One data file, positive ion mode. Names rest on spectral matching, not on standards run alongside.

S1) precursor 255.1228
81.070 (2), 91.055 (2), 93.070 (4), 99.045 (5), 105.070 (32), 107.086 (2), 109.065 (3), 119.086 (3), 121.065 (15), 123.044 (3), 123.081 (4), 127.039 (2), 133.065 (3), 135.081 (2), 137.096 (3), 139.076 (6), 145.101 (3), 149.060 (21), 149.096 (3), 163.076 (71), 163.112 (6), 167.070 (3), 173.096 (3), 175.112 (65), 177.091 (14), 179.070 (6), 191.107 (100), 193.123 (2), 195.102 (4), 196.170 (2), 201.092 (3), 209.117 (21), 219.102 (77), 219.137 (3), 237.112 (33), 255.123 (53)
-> Likely formula C13H18O5 ([M+H]+, ion C13H19O5+). (p = 0.80). It comes off at 3.3 min.
Peak formulas, by exact mass: 93.070: C7H9+ | 99.045: C5H7O2+ | 105.070: C8H9+ | 121.065: C8H9O+ | 139.076: C8H11O2+ | 149.060: C9H9O2+ | 163.076: C10H11O2+ | 163.112: C11H15O+ | 175.112: C12H15O+ | 177.091: C11H13O2+ | 179.070: C10H11O3+ | 191.107: C12H15O2+ | 209.117: C12H17O3+ | 219.102: C13H15O3+ | 237.112: C13H17O4+ | 255.123: C13H19O5+ (precursor)

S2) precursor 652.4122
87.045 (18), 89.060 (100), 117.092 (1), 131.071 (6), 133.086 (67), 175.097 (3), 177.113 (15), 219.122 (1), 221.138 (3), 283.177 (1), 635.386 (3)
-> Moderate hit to HO-PEG14-OH, OCCOCCOCCOCCOCCOCCOCCOCCOCCOCCOCCOCCOCCOCCO; C28H58O15 as [M+NH4]+. The formula is firmer than the structure. It comes off at 3.4 min.
Peak formulas, by exact mass: 87.045: C4H7O2+ | 89.060: C4H9O2+ | 117.092: C6H13O2+ | 131.071: C6H11O3+ | 133.086: C6H13O3+ | 175.097: C8H15O4+ | 177.113: C8H17O4+ | 635.386: C28H59O15+

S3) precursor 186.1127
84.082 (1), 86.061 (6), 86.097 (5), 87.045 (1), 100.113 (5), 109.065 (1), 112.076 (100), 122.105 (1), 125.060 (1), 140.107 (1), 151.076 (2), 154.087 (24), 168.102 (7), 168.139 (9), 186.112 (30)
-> Ion formula C9H16NO3+; adduct and structure open. (p = 0.99). It comes off at 3.4 min.
Peak formulas, by exact mass: 86.061: C4H8NO+ | 86.097: C5H12N+ | 100.113: C6H14N+ | 112.076: C6H10NO+ | 154.087: C8H12NO2+ | 168.102: C9H14NO2+ | 186.112: C9H16NO3+ (precursor)

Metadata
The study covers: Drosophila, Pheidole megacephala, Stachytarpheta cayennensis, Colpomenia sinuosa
Instrument: Q Exactive
This injection: latitude and longitude as deposited: 21.64 N, 158.07 W; material: seawater dissolved organic matter; method: C18 reverse phase, positive mode, Q Exactive; extract: methanol (100%)
Study: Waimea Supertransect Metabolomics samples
